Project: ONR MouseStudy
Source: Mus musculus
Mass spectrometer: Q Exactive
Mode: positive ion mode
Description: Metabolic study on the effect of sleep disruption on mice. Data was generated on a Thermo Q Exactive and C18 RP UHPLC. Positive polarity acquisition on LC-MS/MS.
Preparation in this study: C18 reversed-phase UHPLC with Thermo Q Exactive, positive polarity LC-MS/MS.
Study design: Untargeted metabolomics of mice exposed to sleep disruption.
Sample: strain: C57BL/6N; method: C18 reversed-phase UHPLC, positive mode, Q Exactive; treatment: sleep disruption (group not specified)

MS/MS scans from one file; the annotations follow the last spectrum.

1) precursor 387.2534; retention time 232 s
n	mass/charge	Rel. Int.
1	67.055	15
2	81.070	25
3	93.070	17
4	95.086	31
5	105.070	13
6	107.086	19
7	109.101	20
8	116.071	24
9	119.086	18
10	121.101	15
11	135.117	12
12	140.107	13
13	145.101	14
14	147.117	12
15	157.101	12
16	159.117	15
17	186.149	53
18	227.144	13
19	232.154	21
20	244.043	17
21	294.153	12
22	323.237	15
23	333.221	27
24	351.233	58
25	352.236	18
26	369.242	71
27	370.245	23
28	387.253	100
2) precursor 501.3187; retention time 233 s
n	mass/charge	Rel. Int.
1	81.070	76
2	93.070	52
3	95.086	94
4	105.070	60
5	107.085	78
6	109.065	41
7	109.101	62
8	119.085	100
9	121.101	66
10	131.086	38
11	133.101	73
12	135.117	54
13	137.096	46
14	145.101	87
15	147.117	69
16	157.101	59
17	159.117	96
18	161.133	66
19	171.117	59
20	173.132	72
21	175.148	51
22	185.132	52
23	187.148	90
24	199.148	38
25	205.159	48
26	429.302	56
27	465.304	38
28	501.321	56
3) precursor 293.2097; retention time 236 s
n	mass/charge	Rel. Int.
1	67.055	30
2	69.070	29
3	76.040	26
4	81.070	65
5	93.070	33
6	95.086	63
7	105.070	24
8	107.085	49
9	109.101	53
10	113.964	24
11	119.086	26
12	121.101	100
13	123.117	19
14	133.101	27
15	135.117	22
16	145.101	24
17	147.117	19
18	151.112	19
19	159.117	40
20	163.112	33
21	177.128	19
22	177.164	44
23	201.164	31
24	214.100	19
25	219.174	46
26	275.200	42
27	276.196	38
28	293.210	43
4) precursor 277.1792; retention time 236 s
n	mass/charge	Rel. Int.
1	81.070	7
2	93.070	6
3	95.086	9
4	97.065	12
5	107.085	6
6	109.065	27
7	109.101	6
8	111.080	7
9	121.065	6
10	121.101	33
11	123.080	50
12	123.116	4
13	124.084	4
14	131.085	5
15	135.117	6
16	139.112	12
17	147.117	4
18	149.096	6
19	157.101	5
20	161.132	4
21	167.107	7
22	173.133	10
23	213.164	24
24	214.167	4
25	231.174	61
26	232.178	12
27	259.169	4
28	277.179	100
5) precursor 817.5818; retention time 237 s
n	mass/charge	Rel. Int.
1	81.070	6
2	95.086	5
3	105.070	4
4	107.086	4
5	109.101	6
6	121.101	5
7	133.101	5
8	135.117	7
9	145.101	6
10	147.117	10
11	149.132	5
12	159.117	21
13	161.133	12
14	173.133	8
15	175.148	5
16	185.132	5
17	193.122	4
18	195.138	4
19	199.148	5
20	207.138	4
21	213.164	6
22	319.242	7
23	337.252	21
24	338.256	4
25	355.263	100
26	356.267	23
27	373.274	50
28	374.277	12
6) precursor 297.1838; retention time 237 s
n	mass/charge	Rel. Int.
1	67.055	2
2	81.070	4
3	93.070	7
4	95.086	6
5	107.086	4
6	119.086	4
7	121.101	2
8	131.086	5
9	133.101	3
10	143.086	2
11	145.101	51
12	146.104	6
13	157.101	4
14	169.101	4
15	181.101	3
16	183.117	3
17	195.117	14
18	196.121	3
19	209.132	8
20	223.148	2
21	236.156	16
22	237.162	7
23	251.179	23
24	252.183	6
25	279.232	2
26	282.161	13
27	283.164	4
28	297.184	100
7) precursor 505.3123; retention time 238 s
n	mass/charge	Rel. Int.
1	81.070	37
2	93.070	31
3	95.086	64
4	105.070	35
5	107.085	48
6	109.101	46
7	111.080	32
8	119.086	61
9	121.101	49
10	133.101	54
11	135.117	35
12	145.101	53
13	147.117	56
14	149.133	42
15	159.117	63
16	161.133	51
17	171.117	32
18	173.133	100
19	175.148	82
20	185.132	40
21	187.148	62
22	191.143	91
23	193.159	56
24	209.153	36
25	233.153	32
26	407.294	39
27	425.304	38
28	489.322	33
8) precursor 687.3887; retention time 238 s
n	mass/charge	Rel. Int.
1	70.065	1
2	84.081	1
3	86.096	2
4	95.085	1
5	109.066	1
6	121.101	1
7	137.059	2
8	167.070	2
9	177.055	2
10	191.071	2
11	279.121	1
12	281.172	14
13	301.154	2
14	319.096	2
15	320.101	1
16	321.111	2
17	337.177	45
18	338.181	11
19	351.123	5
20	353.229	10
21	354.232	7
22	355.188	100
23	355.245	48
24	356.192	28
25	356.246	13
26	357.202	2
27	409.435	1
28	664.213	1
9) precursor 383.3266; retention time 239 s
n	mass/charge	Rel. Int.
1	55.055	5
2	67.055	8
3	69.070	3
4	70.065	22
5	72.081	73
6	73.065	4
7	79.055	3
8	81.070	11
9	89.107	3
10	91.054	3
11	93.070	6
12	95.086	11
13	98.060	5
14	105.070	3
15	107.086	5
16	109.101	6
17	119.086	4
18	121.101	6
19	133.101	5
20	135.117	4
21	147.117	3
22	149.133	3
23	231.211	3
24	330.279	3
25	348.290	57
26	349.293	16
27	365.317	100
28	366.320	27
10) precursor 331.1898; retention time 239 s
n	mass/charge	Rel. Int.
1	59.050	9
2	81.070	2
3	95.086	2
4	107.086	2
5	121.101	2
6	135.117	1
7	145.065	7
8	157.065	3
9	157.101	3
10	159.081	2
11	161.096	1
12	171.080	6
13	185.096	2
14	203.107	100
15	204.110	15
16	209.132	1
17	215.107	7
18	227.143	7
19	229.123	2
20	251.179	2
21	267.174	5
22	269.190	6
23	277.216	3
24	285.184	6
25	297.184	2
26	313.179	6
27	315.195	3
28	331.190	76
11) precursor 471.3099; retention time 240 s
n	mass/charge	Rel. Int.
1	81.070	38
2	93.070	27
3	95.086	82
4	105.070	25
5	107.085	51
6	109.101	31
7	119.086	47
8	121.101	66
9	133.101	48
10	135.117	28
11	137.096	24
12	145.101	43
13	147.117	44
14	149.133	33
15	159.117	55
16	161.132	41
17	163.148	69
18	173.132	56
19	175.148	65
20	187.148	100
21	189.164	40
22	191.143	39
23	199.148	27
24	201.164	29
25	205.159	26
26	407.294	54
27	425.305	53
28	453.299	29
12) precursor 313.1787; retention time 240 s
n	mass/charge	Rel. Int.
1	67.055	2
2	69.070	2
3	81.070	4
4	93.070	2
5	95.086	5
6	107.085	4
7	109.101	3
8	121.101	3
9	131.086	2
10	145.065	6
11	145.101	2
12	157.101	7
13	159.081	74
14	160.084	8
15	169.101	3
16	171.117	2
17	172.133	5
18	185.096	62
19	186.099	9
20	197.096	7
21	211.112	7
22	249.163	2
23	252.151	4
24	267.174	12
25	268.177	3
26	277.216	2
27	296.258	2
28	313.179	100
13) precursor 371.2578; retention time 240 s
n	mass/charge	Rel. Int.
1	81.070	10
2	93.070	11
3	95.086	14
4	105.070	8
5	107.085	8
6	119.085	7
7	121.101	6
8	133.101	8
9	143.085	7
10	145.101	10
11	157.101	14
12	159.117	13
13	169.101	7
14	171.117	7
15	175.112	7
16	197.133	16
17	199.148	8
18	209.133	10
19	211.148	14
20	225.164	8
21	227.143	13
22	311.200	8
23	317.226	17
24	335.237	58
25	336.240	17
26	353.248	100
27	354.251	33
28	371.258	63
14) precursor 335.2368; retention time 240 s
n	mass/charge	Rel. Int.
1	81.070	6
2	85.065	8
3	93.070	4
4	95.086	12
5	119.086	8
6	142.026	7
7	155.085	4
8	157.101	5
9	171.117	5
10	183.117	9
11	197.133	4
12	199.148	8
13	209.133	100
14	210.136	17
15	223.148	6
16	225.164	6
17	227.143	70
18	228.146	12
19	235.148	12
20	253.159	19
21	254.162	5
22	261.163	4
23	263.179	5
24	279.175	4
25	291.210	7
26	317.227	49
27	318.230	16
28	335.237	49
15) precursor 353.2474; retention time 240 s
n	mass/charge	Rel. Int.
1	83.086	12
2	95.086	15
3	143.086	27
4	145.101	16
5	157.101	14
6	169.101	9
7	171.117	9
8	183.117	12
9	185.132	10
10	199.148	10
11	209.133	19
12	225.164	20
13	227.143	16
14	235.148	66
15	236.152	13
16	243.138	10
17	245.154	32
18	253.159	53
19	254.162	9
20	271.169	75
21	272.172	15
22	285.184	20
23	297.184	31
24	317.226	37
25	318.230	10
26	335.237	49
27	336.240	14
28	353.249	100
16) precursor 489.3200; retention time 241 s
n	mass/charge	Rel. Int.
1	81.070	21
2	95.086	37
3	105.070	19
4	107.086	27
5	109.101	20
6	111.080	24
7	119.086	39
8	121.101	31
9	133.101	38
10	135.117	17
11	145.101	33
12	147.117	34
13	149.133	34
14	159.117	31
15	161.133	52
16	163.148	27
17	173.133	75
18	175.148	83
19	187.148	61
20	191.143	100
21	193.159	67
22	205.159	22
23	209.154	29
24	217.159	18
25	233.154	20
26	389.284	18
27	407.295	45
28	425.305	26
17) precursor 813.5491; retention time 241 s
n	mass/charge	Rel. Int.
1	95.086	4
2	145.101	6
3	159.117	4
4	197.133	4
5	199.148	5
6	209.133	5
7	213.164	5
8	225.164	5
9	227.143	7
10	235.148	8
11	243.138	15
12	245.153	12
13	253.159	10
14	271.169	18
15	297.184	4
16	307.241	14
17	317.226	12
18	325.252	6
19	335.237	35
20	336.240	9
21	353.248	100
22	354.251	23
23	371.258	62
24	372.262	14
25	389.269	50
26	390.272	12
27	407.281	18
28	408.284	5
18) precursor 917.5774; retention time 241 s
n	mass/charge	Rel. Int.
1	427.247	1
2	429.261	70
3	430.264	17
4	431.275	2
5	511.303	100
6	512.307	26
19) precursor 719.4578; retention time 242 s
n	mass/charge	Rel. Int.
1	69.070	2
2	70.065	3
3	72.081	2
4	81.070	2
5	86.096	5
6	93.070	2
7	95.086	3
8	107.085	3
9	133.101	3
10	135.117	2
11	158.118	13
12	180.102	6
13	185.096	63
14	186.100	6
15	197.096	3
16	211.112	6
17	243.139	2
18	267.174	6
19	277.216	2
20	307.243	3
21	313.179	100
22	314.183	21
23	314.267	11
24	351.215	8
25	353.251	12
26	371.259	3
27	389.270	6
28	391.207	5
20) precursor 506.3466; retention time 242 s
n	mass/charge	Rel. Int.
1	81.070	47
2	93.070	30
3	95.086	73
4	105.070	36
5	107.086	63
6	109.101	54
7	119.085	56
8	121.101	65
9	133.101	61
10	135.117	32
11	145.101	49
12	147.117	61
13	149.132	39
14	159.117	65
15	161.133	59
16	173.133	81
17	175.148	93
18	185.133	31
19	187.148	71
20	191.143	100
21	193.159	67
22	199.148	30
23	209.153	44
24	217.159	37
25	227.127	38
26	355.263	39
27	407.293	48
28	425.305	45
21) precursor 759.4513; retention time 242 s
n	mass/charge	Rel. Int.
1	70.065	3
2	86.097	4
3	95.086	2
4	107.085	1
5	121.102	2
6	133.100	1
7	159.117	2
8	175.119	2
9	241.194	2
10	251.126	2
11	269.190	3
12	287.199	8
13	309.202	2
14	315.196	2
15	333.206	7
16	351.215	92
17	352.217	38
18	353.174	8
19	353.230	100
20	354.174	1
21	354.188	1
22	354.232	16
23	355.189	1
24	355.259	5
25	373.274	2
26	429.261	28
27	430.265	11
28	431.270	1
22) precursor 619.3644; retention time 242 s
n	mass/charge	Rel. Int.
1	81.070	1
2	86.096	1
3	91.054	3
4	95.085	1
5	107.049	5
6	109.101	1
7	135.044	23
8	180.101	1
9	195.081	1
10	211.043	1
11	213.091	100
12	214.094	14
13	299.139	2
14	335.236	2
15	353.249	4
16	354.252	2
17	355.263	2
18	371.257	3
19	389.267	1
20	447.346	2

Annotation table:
1 (387.2534): Ion formula C24H35O4+; adduct and structure open. Likely class: Steroids and steroid derivatives.
Assigned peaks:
- m/z 67.055 C5H7+
- m/z 81.070 C6H9+
- m/z 93.070 C7H9+
- m/z 95.086 C7H11+
- m/z 105.070 C8H9+
- m/z 107.086 C8H11+
- m/z 109.101 C8H13+
- m/z 119.086 C9H11+
- m/z 135.117 C10H15+
- m/z 145.101 C11H13+
- m/z 147.117 C11H15+
- m/z 157.101 C12H13+
- m/z 159.117 C12H15+
- m/z 227.144 C16H19O+
- m/z 323.237 C23H31O+
- m/z 333.221 C24H29O+
- m/z 351.233 C24H31O2+
- m/z 369.242 C24H33O3+
- m/z 387.253 C24H35O4+ precursor
Structure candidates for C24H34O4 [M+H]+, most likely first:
- 10% Bufalin, CC12CCC(O)CC1CCC1C2CCC2(C)C(c3ccc(=O)oc3)CCC12O
- 10% 3,12-Dioxo-5beta-chol-8(14)-en-24-oic Acid, CC(CCC(=O)O)C1CCC2=C3CCC4CC(=O)CCC4(C)C3CC(=O)C21C
- 6% 3,12-Dioxo-5beta-chol-14-en-24-oic Acid, CC(CCC(=O)O)C1CC=C2C3CCC4CC(=O)CCC4(C)C3CC(=O)C21C
- 74% none of these
2 (501.3187): Ion formula C30H45O6+; adduct and structure open. Likely class: Prenol lipids.
Assigned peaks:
- m/z 81.070 C6H9+
- m/z 93.070 C7H9+
- m/z 95.086 C7H11+
- m/z 105.070 C8H9+
- m/z 107.085 C8H11+
- m/z 109.065 C7H9O+
- m/z 109.101 C8H13+
- m/z 119.085 C9H11+
- m/z 131.086 C10H11+
- m/z 133.101 C10H13+
- m/z 135.117 C10H15+
- m/z 137.096 C9H13O+
- m/z 145.101 C11H13+
- m/z 147.117 C11H15+
- m/z 157.101 C12H13+
- m/z 159.117 C12H15+
- m/z 161.133 C12H17+
- m/z 171.117 C13H15+
- m/z 173.132 C13H17+
- m/z 175.148 C13H19+
- m/z 185.132 C14H17+
- m/z 187.148 C14H19+
- m/z 199.148 C15H19+
- m/z 205.159 C14H21O+
- m/z 429.302 C27H41O4+
- m/z 501.321 C30H45O6+ precursor
3 (293.2097): Ion formula C18H29O3+; adduct and structure open.
Assigned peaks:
- m/z 67.055 C5H7+
- m/z 69.070 C5H9+
- m/z 81.070 C6H9+
- m/z 93.070 C7H9+
- m/z 95.086 C7H11+
- m/z 105.070 C8H9+
- m/z 107.085 C8H11+
- m/z 109.101 C8H13+
- m/z 119.086 C9H11+
- m/z 123.117 C9H15+
- m/z 133.101 C10H13+
- m/z 135.117 C10H15+
- m/z 145.101 C11H13+
- m/z 147.117 C11H15+
- m/z 151.112 C10H15O+
- m/z 159.117 C12H15+
- m/z 163.112 C11H15O+
- m/z 177.128 C12H17O+
- m/z 177.164 C13H21+
- m/z 201.164 C15H21+
- m/z 219.174 C15H23O+
- m/z 275.200 C18H27O2+
- m/z 293.210 C18H29O3+ precursor
4 (277.1792): Ion formula C17H25O3+; adduct and structure open.
Assigned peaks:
- m/z 81.070 C6H9+
- m/z 93.070 C7H9+
- m/z 95.086 C7H11+
- m/z 97.065 C6H9O+
- m/z 107.085 C8H11+
- m/z 109.065 C7H9O+
- m/z 109.101 C8H13+
- m/z 111.080 C7H11O+
- m/z 121.065 C8H9O+
- m/z 123.080 C8H11O+
- m/z 123.116 C9H15+
- m/z 131.085 C10H11+
- m/z 135.117 C10H15+
- m/z 139.112 C9H15O+
- m/z 147.117 C11H15+
- m/z 149.096 C10H13O+
- m/z 157.101 C12H13+
- m/z 161.132 C12H17+
- m/z 167.107 C10H15O2+
- m/z 173.133 C13H17+
- m/z 213.164 C16H21+
- m/z 231.174 C16H23O+
- m/z 259.169 C17H23O2+
- m/z 277.179 C17H25O3+ precursor
5 (817.5818): Ion formula C48H81O10+; adduct and structure open. Likely class: Steroids and steroid derivatives.
Assigned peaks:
- m/z 81.070 C6H9+
- m/z 95.086 C7H11+
- m/z 109.101 C8H13+
- m/z 133.101 C10H13+
- m/z 135.117 C10H15+
- m/z 145.101 C11H13+
- m/z 147.117 C11H15+
- m/z 149.132 C11H17+
- m/z 159.117 C12H15+
- m/z 161.133 C12H17+
- m/z 173.133 C13H17+
- m/z 175.148 C13H19+
- m/z 185.132 C14H17+
- m/z 193.122 C12H17O2+
- m/z 199.148 C15H19+
- m/z 207.138 C13H19O2+
- m/z 213.164 C16H21+
- m/z 319.242 C24H31+
- m/z 337.252 C24H33O+
- m/z 355.263 C24H35O2+
- m/z 373.274 C24H37O3+
Structure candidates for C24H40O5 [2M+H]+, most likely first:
- 30% Muricholic acid, CC(CCC(=O)O)C1CCC2C3C(O)C(O)C4CC(O)CCC4(C)C3CCC12C
- 70% none of these
6 (297.1838): Ion formula C20H25O2+; adduct and structure open. Likely class: Prenol lipids.
Assigned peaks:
- m/z 67.055 C5H7+
- m/z 81.070 C6H9+
- m/z 93.070 C7H9+
- m/z 95.086 C7H11+
- m/z 107.086 C8H11+
- m/z 119.086 C9H11+
- m/z 131.086 C10H11+
- m/z 133.101 C10H13+
- m/z 143.086 C11H11+
- m/z 145.101 C11H13+
- m/z 157.101 C12H13+
- m/z 169.101 C13H13+
- m/z 181.101 C14H13+
- m/z 183.117 C14H15+
- m/z 195.117 C15H15+
- m/z 209.132 C16H17+
- m/z 236.156 C18H20+•
- m/z 251.179 C19H23+
- m/z 282.161 C19H22O2+•
- m/z 297.184 C20H25O2+ precursor
7 (505.3123): C29H45O7+; most likely C29H44O7 as [M+H]+. No structure assigned.
Assigned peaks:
- m/z 81.070 C6H9+
- m/z 93.070 C7H9+
- m/z 95.086 C7H11+
- m/z 105.070 C8H9+
- m/z 107.085 C8H11+
- m/z 109.101 C8H13+
- m/z 111.080 C7H11O+
- m/z 119.086 C9H11+
- m/z 133.101 C10H13+
- m/z 135.117 C10H15+
- m/z 145.101 C11H13+
- m/z 147.117 C11H15+
- m/z 149.133 C11H17+
- m/z 159.117 C12H15+
- m/z 161.133 C12H17+
- m/z 171.117 C13H15+
- m/z 173.133 C13H17+
- m/z 175.148 C13H19+
- m/z 185.132 C14H17+
- m/z 187.148 C14H19+
- m/z 191.143 C13H19O+
- m/z 193.159 C13H21O+
- m/z 209.153 C13H21O2+
- m/z 233.153 C15H21O2+
- m/z 407.294 C28H39O2+
- m/z 425.304 C28H41O3+
8 (687.3887): Ion formula C40H56NaO8+; adduct and structure open.
Assigned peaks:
- m/z 281.172 C14H26NaO4+
- m/z 337.177 C20H26NaO3+
- m/z 351.123 C21H19O5+
- m/z 353.229 C18H34NaO5+
- m/z 355.188 C20H28NaO4+
- m/z 355.245 C18H36NaO5+
9 (383.3266): C22H43N2O3+; most likely C22H42N2O3 as [M+H]+. No structure assigned.
Assigned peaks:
- m/z 55.055 C4H7+
- m/z 67.055 C5H7+
- m/z 70.065 C4H8N+
- m/z 72.081 C4H10N+
- m/z 73.065 C4H9O+
- m/z 81.070 C6H9+
- m/z 93.070 C7H9+
- m/z 95.086 C7H11+
- m/z 98.060 C5H8NO+
- m/z 107.086 C8H11+
- m/z 109.101 C8H13+
- m/z 133.101 C10H13+
- m/z 348.290 C22H38NO2+
- m/z 365.317 C22H41N2O2+
10 (331.1898): Ion formula C20H27O4+; adduct and structure open. Likely class: Prenol lipids.
Assigned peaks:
- m/z 59.050 C3H7O+
- m/z 145.065 C10H9O+
- m/z 171.080 C12H11O+
- m/z 203.107 C13H15O2+
- m/z 215.107 C14H15O2+
- m/z 227.143 C16H19O+
- m/z 267.174 C19H23O+
- m/z 269.190 C19H25O+
- m/z 285.184 C19H25O2+
- m/z 313.179 C20H25O3+
- m/z 331.190 C20H27O4+ precursor
11 (471.3099): Level 3: related to the [M+H-H2O]+ ion of Arjungenin, CC1(C)CCC2(C(=O)O)CCC3(C)C(=CCC4C5(C)CC(O)C(O)C(C)(CO)C5CCC43C)C2C1O, with -CH4 (-16.0313 Da). Ion formula C29H43O5+. The formula is firmer than the structure.
Assigned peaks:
- m/z 93.070 C7H9+
- m/z 95.086 C7H11+
- m/z 105.070 C8H9+
- m/z 107.085 C8H11+
- m/z 109.101 C8H13+
- m/z 119.086 C9H11+
- m/z 133.101 C10H13+
- m/z 135.117 C10H15+
- m/z 145.101 C11H13+
- m/z 147.117 C11H15+
- m/z 159.117 C12H15+
- m/z 161.132 C12H17+
- m/z 163.148 C12H19+
- m/z 173.132 C13H17+
- m/z 175.148 C13H19+
- m/z 187.148 C14H19+
- m/z 189.164 C14H21+
- m/z 191.143 C13H19O+
- m/z 199.148 C15H19+
- m/z 201.164 C15H21+
- m/z 205.159 C14H21O+
- m/z 425.305 C28H41O3+
- m/z 453.299 C29H41O4+
12 (313.1787): Ion formula C20H25O3+; adduct and structure open. Likely class: Prenol lipids.
Assigned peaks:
- m/z 81.070 C6H9+
- m/z 95.086 C7H11+
- m/z 107.085 C8H11+
- m/z 145.065 C10H9O+
- m/z 157.101 C12H13+
- m/z 159.081 C11H11O+
- m/z 185.096 C13H13O+
- m/z 197.096 C14H13O+
- m/z 211.112 C15H15O+
- m/z 267.174 C19H23O+
- m/z 313.179 C20H25O3+ precursor
13 (371.2578): Ion formula C24H35O3+; adduct and structure open. Likely class: Steroids and steroid derivatives. May be an in-source fragment of 17.
Assigned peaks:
- m/z 81.070 C6H9+
- m/z 93.070 C7H9+
- m/z 95.086 C7H11+
- m/z 105.070 C8H9+
- m/z 107.085 C8H11+
- m/z 119.085 C9H11+
- m/z 133.101 C10H13+
- m/z 143.085 C11H11+
- m/z 145.101 C11H13+
- m/z 157.101 C12H13+
- m/z 159.117 C12H15+
- m/z 169.101 C13H13+
- m/z 171.117 C13H15+
- m/z 175.112 C12H15O+
- m/z 197.133 C15H17+
- m/z 199.148 C15H19+
- m/z 209.133 C16H17+
- m/z 211.148 C16H19+
- m/z 225.164 C17H21+
- m/z 227.143 C16H19O+
- m/z 311.200 C21H27O2+
- m/z 317.226 C24H29+
- m/z 335.237 C24H31O+
- m/z 353.248 C24H33O2+
- m/z 371.258 C24H35O3+ precursor
14 (335.2368): Ion formula probably C24H31O+. May be an in-source fragment.
Assigned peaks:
- m/z 81.070 C6H9+
- m/z 85.065 C5H9O+
- m/z 93.070 C7H9+
- m/z 95.086 C7H11+
- m/z 119.086 C9H11+
- m/z 155.085 C12H11+
- m/z 157.101 C12H13+
- m/z 171.117 C13H15+
- m/z 183.117 C14H15+
- m/z 197.133 C15H17+
- m/z 199.148 C15H19+
- m/z 209.133 C16H17+
- m/z 223.148 C17H19+
- m/z 225.164 C17H21+
- m/z 227.143 C16H19O+
- m/z 235.148 C18H19+
- m/z 253.159 C18H21O+
- m/z 261.163 C20H21+
- m/z 263.179 C20H23+
- m/z 279.175 C20H23O+
- m/z 291.210 C22H27+
- m/z 317.227 C24H29+
- m/z 335.237 C24H31O+ precursor
15 (353.2474): Ion formula C24H33O2+; adduct and structure open. Likely class: Steroids and steroid derivatives. Possibly an in-source product of 13.
Assigned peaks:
- m/z 83.086 C6H11+
- m/z 95.086 C7H11+
- m/z 143.086 C11H11+
- m/z 145.101 C11H13+
- m/z 157.101 C12H13+
- m/z 169.101 C13H13+
- m/z 171.117 C13H15+
- m/z 183.117 C14H15+
- m/z 185.132 C14H17+
- m/z 199.148 C15H19+
- m/z 209.133 C16H17+
- m/z 225.164 C17H21+
- m/z 227.143 C16H19O+
- m/z 235.148 C18H19+
- m/z 243.138 C16H19O2+
- m/z 245.154 C16H21O2+
- m/z 253.159 C18H21O+
- m/z 271.169 C18H23O2+
- m/z 285.184 C19H25O2+
- m/z 297.184 C20H25O2+
- m/z 317.226 C24H29+
- m/z 335.237 C24H31O+
- m/z 353.249 C24H33O2+ precursor
16 (489.3200): Ion formula C29H45O6+; adduct and structure open.
Assigned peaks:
- m/z 81.070 C6H9+
- m/z 95.086 C7H11+
- m/z 105.070 C8H9+
- m/z 107.086 C8H11+
- m/z 109.101 C8H13+
- m/z 111.080 C7H11O+
- m/z 119.086 C9H11+
- m/z 133.101 C10H13+
- m/z 135.117 C10H15+
- m/z 145.101 C11H13+
- m/z 147.117 C11H15+
- m/z 149.133 C11H17+
- m/z 159.117 C12H15+
- m/z 161.133 C12H17+
- m/z 163.148 C12H19+
- m/z 173.133 C13H17+
- m/z 175.148 C13H19+
- m/z 187.148 C14H19+
- m/z 191.143 C13H19O+
- m/z 193.159 C13H21O+
- m/z 205.159 C14H21O+
- m/z 209.154 C13H21O2+
- m/z 217.159 C15H21O+
- m/z 233.154 C15H21O2+
- m/z 389.284 C28H37O+
- m/z 407.295 C28H39O2+
- m/z 425.305 C28H41O3+
17 (813.5491): Ion formula C48H77O10+; adduct and structure open. Likely class: Steroids and steroid derivatives.
Assigned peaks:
- m/z 145.101 C11H13+
- m/z 159.117 C12H15+
- m/z 199.148 C15H19+
- m/z 209.133 C16H17+
- m/z 213.164 C16H21+
- m/z 225.164 C17H21+
- m/z 227.143 C16H19O+
- m/z 235.148 C18H19+
- m/z 243.138 C16H19O2+
- m/z 245.153 C16H21O2+
- m/z 253.159 C18H21O+
- m/z 271.169 C18H23O2+
- m/z 297.184 C20H25O2+
- m/z 307.241 C23H31+
- m/z 317.226 C24H29+
- m/z 325.252 C23H33O+
- m/z 335.237 C24H31O+
- m/z 353.248 C24H33O2+
- m/z 371.258 C24H35O3+
- m/z 389.269 C24H37O4+
- m/z 407.281 C24H39O5+
18 (917.5774): Unassigned.
19 (719.4578): Unknown.
20 (506.3466): C29H48NO6+; most likely C29H44O6 as [M+NH4]+. No structure assigned.
Assigned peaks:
- m/z 81.070 C6H9+
- m/z 93.070 C7H9+
- m/z 95.086 C7H11+
- m/z 105.070 C8H9+
- m/z 107.086 C8H11+
- m/z 109.101 C8H13+
- m/z 119.085 C9H11+
- m/z 133.101 C10H13+
- m/z 135.117 C10H15+
- m/z 145.101 C11H13+
- m/z 147.117 C11H15+
- m/z 149.132 C11H17+
- m/z 159.117 C12H15+
- m/z 161.133 C12H17+
- m/z 173.133 C13H17+
- m/z 175.148 C13H19+
- m/z 185.133 C14H17+
- m/z 187.148 C14H19+
- m/z 191.143 C13H19O+
- m/z 193.159 C13H21O+
- m/z 199.148 C15H19+
- m/z 209.153 C13H21O2+
- m/z 217.159 C15H21O+
- m/z 227.127 C12H19O4+
- m/z 355.263 C24H35O2+
- m/z 407.293 C28H39O2+
- m/z 425.305 C28H41O3+
Structure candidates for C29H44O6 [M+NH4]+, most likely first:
- 24% CC1(C)CCC2(C(=O)O)CCC3=C(CCC4C3(C)CCC3C4(C)CC(O)C(O)C3(C)C(=O)O)C2C1
- 4% CC1(C)CC2C3=CCC4C(C)(CC(=O)O)C(C(C)(C)C(=O)O)CCC4(C)C3(C)CCC2(C(=O)O)C1
- 72% none of these
21 (759.4513): Unknown.
22 (619.3644): Not annotated.
